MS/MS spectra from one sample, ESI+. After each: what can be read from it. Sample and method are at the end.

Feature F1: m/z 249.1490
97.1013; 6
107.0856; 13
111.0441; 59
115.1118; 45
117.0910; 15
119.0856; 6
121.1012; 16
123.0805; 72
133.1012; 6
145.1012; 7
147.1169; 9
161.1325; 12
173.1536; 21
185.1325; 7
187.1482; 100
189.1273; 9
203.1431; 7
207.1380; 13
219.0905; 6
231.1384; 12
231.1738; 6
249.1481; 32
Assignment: The ion is C15H21O3+. Observed at 501 s.
Fragment ions: 97.1013 = C7H13+; 107.0856 = C8H11+; 111.0441 = C6H7O2+; 115.1118 = C7H15O+; 117.0910 = C6H13O2+; 119.0856 = C9H11+; 121.1012 = C9H13+; 123.0805 = C8H11O+; 133.1012 = C10H13+; 145.1012 = C11H13+; 147.1169 = C11H15+; 161.1325 = C12H17+; 185.1325 = C14H17+; 187.1482 = C14H19+; 189.1273 = C13H17O+; 203.1431 = C14H19O+; 207.1380 = C13H19O2+; 231.1384 = C15H19O2+; 249.1481 = precursor

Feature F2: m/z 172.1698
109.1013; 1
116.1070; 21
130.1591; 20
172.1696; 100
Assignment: C10H22NO+; most likely C10H21NO as [M+H]+. No structure assigned. Class: Carboxylic acids and derivatives. Observed at 501 s.
Ranked candidates for C10H21NO [M+H]+: N,N-Dibutylacetamide, CCCCN(CCCC)C(C)=O, p=0.17; not listed, p=0.83
Fragment ions: 109.1013 = C8H13+; 116.1070 = C6H14NO+; 130.1591 = C8H20N+; 172.1696 = precursor

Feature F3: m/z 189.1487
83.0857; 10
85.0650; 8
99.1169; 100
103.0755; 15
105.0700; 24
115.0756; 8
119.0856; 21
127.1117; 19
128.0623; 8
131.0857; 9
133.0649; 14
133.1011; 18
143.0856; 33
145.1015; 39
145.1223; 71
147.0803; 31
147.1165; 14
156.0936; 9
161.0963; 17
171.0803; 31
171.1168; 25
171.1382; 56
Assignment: C10H21O3+; most likely C10H20O3 as [M+H]+. No structure assigned. Observed at 502 s.
Fragment ions: 83.0857 = C6H11+; 85.0650 = C5H9O+; 99.1169 = C7H15+; 103.0755 = C5H11O2+; 105.0700 = C8H9+; 115.0756 = C6H11O2+; 119.0856 = C9H11+; 127.1117 = C8H15O+; 145.1223 = C8H17O2+; 171.1382 = C10H19O2+

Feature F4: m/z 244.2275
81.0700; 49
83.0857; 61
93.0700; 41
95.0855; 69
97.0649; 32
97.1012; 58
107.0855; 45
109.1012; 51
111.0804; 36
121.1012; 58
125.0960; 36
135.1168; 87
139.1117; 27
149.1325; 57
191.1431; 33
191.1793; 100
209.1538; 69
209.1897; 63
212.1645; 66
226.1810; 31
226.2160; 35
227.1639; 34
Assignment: The ion is C14H30NO2+. Observed at 503 s.
Fragment ions: 81.0700 = C6H9+; 83.0857 = C6H11+; 93.0700 = C7H9+; 95.0855 = C7H11+; 97.0649 = C6H9O+; 97.1012 = C7H13+; 107.0855 = C8H11+; 109.1012 = C8H13+; 111.0804 = C7H11O+; 121.1012 = C9H13+; 125.0960 = C8H13O+; 149.1325 = C11H17+; 191.1793 = C14H23+; 209.1897 = C14H25O+; 226.2160 = C14H28NO+

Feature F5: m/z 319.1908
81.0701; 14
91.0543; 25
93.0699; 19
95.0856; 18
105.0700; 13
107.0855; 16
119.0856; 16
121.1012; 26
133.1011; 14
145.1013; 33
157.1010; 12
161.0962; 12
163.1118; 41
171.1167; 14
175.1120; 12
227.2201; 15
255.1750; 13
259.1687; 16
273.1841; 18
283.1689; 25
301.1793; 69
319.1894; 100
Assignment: The ion is C19H27O4+. Observed at 503 s.
Fragment ions: 81.0701 = C6H9+; 91.0543 = C7H7+; 93.0699 = C7H9+; 95.0856 = C7H11+; 105.0700 = C8H9+; 107.0855 = C8H11+; 119.0856 = C9H11+; 121.1012 = C9H13+; 133.1011 = C10H13+; 145.1013 = C11H13+; 157.1010 = C12H13+; 161.0962 = C11H13O+; 163.1118 = C11H15O+; 171.1167 = C13H15+; 175.1120 = C12H15O+; 255.1750 = C18H23O+; 259.1687 = C17H23O2+; 273.1841 = C18H25O2+; 283.1689 = C19H23O2+; 301.1793 = C19H25O3+; 319.1894 = precursor

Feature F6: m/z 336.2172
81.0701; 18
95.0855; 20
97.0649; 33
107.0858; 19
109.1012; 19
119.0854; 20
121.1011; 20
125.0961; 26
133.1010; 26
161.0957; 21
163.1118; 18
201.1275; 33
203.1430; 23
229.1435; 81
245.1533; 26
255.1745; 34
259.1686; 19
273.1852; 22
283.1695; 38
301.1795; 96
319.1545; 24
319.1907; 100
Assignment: No annotation. Observed at 503 s.

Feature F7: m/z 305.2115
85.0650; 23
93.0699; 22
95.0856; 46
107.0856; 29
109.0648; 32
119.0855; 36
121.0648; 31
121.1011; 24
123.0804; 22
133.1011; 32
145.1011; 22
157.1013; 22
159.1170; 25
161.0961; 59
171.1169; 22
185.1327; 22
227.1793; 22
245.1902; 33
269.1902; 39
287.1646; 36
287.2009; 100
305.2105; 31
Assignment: The ion is C19H29O3+. Observed at 505 s.
Fragment ions: 85.0650 = C5H9O+; 93.0699 = C7H9+; 95.0856 = C7H11+; 107.0856 = C8H11+; 109.0648 = C7H9O+; 119.0855 = C9H11+; 121.0648 = C8H9O+; 121.1011 = C9H13+; 123.0804 = C8H11O+; 133.1011 = C10H13+; 145.1011 = C11H13+; 157.1013 = C12H13+; 159.1170 = C12H15+; 161.0961 = C11H13O+; 171.1169 = C13H15+; 185.1327 = C14H17+; 227.1793 = C17H23+; 245.1902 = C17H25O+; 269.1902 = C19H25O+; 287.2009 = C19H27O2+; 305.2105 = precursor

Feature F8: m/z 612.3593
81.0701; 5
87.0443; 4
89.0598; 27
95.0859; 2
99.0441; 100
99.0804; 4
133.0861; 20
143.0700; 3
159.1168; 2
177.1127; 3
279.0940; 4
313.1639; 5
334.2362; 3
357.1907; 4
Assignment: C28H54NO13+; most likely C28H50O13 as [M+NH4]+. No structure assigned. Class: Carboxylic acids and derivatives. Observed at 506 s.
Fragment ions: 81.0701 = C6H9+; 89.0598 = C4H9O2+; 99.0441 = C5H7O2+; 99.0804 = C6H11O+; 133.0861 = C6H13O3+; 313.1639 = C16H25O6+

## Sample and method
Source given for the study: environmental samples
Instrument: Q Exactive
Preparation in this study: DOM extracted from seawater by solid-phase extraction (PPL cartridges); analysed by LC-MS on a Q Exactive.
Extract: solid-phase extraction (PPL)
Material: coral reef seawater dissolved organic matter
Setting: coral reef
Method: Q Exactive LC-MS
Study: DOM - Curacao Coral Reef
Keywords: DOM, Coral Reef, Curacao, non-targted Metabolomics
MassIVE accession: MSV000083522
